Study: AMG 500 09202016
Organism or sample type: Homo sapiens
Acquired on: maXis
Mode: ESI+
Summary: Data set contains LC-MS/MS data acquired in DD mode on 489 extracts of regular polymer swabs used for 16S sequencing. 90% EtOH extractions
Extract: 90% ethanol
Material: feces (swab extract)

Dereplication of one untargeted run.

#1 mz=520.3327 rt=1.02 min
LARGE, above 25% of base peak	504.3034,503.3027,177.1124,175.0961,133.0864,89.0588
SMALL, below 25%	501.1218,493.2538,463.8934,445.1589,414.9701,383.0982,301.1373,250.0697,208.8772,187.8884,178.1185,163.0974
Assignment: Composition C22H50NO12+; not identified further.
Peaks:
504.3034 C21H46NO12+ loss of CH4
503.3027 C22H47O12+ loss of NH3
177.1124 C8H17O4+
175.0961 C8H15O4+
133.0864 C6H13O3+
89.0588 C4H9O2+

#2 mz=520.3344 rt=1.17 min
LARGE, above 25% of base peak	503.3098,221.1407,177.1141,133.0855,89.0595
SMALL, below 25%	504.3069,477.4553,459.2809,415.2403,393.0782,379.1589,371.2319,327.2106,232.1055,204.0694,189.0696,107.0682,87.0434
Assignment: Composition C22H50NO12+; not identified further.
Peaks:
459.2809 C20H43O11+ loss of C2H7NO
371.2319 C19H33NO6+•
221.1407 C13H19NO2+•
189.0696 C15H9+
177.1141 C11H15NO+•
133.0855 C6H13O3+
89.0595 C4H9O2+
87.0434 C4H7O2+

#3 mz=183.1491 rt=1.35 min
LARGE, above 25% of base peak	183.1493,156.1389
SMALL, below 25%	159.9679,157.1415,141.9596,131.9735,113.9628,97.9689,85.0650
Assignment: Likely formula C10H18N2O ([M+H]+, ion C10H19N2O+).
Peaks:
183.1493 C10H19N2O+ precursor
156.1389 C9H18NO+ loss of HCN
85.0650 C5H9O+ loss of C5H10N2

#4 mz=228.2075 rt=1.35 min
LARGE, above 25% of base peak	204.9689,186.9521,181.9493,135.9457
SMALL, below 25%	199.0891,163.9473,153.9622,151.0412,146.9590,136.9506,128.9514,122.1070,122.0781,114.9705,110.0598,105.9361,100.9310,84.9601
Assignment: No annotation.

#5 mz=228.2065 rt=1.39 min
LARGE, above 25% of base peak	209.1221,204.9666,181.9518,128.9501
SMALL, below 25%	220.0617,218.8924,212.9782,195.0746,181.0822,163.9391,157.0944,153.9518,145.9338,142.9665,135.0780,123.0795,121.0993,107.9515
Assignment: Unknown.

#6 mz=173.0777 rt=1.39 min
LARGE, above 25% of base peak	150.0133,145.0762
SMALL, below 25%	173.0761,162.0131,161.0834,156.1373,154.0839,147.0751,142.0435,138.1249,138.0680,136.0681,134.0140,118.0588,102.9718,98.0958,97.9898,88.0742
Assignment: Unassigned.

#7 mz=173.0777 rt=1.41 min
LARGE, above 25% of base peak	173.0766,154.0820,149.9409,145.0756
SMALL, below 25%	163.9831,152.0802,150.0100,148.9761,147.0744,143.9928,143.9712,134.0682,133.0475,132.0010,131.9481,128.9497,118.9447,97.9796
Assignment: No confident match or formula.

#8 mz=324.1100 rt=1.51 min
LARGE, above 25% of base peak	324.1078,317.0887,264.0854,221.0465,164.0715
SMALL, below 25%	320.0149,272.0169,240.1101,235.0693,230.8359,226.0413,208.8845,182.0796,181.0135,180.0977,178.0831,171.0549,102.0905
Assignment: Not annotated.

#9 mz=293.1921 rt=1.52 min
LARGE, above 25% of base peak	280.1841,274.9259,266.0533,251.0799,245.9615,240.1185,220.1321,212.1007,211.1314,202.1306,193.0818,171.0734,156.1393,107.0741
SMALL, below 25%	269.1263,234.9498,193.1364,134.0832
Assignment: No confident match or formula.

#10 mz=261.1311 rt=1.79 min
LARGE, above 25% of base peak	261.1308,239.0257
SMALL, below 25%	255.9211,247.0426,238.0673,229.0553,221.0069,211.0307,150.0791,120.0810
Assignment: Unknown.

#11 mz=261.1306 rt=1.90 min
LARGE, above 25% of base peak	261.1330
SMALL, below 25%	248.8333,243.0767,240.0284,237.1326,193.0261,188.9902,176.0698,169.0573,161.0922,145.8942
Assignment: Not annotated.

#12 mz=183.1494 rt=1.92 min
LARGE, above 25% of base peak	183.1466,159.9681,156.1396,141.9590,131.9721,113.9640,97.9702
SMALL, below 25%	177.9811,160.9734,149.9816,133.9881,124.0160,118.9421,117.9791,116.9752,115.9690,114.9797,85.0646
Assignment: Not annotated.

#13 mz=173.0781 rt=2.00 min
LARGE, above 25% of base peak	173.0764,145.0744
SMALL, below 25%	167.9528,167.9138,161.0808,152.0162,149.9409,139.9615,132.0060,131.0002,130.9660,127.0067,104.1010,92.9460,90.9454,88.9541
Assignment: Unknown.

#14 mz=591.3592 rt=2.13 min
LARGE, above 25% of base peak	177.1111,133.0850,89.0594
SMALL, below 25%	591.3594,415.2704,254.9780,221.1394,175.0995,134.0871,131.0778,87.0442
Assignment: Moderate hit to HO-PEG13-OH, OCCOCCOCCOCCOCCOCCOCCOCCOCCOCCOCCOCCOCCO; C26H54O14 as [M+H]+. The formula is firmer than the structure.
Peaks:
591.3594 C26H55O14+ precursor
221.1394 C10H21O5+
177.1111 C8H17O4+
133.0850 C6H13O3+
89.0594 C4H9O2+
87.0442 C4H7O2+

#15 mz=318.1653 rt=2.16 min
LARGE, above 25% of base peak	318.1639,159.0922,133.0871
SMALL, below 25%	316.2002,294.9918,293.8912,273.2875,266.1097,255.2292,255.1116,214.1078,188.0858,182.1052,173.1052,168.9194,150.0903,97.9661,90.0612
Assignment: No annotation.

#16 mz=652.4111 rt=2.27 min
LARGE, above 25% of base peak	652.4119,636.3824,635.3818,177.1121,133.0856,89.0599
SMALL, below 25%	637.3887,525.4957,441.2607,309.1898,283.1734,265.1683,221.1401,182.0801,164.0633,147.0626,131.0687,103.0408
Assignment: Composition C28H62NO15+; not identified further. Likely class: Organooxygen compounds.
Peaks:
652.4119 C28H62NO15+ precursor
636.3824 C27H58NO15+ loss of CH4
635.3818 C28H59O15+ loss of NH3
309.1898 C14H29O7+
283.1734 C12H27O7+
265.1683 C15H23NO3+•
221.1401 C13H19NO2+•
182.0801 C9H12NO3+
177.1121 C8H17O4+
133.0856 C6H13O3+
89.0599 C4H9O2+

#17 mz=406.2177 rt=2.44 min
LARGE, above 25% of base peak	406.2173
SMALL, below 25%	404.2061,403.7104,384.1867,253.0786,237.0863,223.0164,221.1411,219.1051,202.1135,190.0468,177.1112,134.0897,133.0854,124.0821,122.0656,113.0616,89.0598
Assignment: Unassigned.

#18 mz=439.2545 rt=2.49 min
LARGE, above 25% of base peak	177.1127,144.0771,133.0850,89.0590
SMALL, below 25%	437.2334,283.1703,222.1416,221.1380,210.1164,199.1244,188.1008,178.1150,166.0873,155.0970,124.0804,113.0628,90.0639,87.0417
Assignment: Unknown.

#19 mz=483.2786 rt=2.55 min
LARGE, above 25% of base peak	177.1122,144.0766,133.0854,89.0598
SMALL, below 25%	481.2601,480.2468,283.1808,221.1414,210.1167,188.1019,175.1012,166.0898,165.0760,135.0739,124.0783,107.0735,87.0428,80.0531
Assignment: No annotation.

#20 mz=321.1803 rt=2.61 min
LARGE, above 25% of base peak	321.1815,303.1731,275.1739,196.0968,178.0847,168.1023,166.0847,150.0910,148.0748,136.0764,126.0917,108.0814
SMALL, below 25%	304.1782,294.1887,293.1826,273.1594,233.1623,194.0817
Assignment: Best ion formula, uncertain: C17H25N2O4+.
Peaks:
321.1815 C17H25N2O4+ precursor
275.1739 C16H23N2O2+ loss of CH2O2
273.1594 C16H21N2O2+ loss of CH4O2
196.0968 C10H14NO3+ loss of C7H11NO
194.0817 C10H12NO3+ loss of C7H13NO
168.1023 C9H14NO2+ loss of C8H11NO2
150.0910 C9H12NO+ loss of C8H13NO3
148.0748 C9H10NO+ loss of C8H15NO3
136.0764 C8H10NO+ loss of C9H15NO3
126.0917 C7H12NO+ loss of C10H13NO3
108.0814 C7H10N+
